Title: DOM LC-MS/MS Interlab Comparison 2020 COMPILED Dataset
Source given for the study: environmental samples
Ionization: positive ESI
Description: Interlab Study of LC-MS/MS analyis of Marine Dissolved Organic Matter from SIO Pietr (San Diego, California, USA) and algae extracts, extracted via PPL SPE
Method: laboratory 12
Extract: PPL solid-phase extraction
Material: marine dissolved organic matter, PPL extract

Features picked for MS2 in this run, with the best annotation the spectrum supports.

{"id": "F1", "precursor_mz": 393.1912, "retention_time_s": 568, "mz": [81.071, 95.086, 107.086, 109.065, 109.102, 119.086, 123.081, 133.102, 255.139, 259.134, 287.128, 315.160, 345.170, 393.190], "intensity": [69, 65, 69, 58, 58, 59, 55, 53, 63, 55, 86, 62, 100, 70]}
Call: No annotation.

{"id": "F2", "precursor_mz": 403.2112, "z": "1+", "retention_time_s": 568, "mz": [81.071, 93.071, 95.086, 97.066, 105.071, 107.086, 109.066, 109.102, 119.086, 121.102, 123.081, 133.102, 135.081, 270.280], "intensity": [91, 78, 95, 71, 65, 100, 84, 67, 92, 78, 84, 67, 82, 68], "annotation": ["C6H9+", "C7H9+", "C7H11+", "C6H9O+", "C8H9+", "C8H11+", "C7H9O+", "C8H13+", "C9H11+", "", "", "", "", ""]}
Call: Composition C23H31O6+; not identified further.

{"id": "F3", "precursor_mz": 496.3393, "z": "1+", "retention_time_s": 569, "mz": [60.082, 81.071, 86.097, 95.086, 104.108, 107.086, 125.000, 184.074, 478.329, 496.341], "intensity": [7, 4, 19, 5, 81, 4, 7, 100, 7, 20], "annotation": ["C3H10N+", "C6H9+", "C5H12N+", "C7H11+", "C5H14NO+", "C8H11+", "C2H6O4P+", "C5H15NO4P+", "", "C24H51NO7P+ precursor"]}
Call: lysophosphatidylcholine; LPC 16:0; C24H50NO7P; [M+H]+.

{"id": "F4", "precursor_mz": 389.1956, "z": "1+", "retention_time_s": 574, "mz": [81.071, 93.071, 95.050, 95.086, 107.086, 109.066, 119.086, 121.102, 133.102, 167.071, 191.107, 289.144, 321.172, 389.197], "intensity": [55, 44, 44, 63, 53, 52, 47, 47, 46, 77, 46, 100, 51, 73], "annotation": ["C6H9+", "C7H9+", "C6H7O+", "C7H11+", "C8H11+", "C7H9O+", "C9H11+", "", "", "C9H11O3+", "C12H15O2+", "C17H21O4+", "C18H25O5+ (C4H4O lost)", "C22H29O6+ precursor"]}
Call: Composition C22H29O6+; not identified further.

{"id": "F5", "precursor_mz": 419.2060, "z": "1+", "retention_time_s": 574, "mz": [81.071, 93.071, 95.050, 95.086, 107.086, 109.066, 119.086, 121.102, 123.081, 133.102, 151.076, 161.096, 341.175, 419.211], "intensity": [90, 78, 63, 80, 100, 93, 95, 67, 70, 69, 64, 77, 63, 85], "annotation": ["C6H9+", "C7H9+", "C6H7O+", "C7H11+", "C8H11+", "C7H9O+", "C9H11+", "", "", "", "C9H11O2+", "C11H13O+", "C21H25O4+ (C2H6O3 lost)", "C23H31O7+ precursor"]}
Call: Composition C23H31O7+; not identified further.
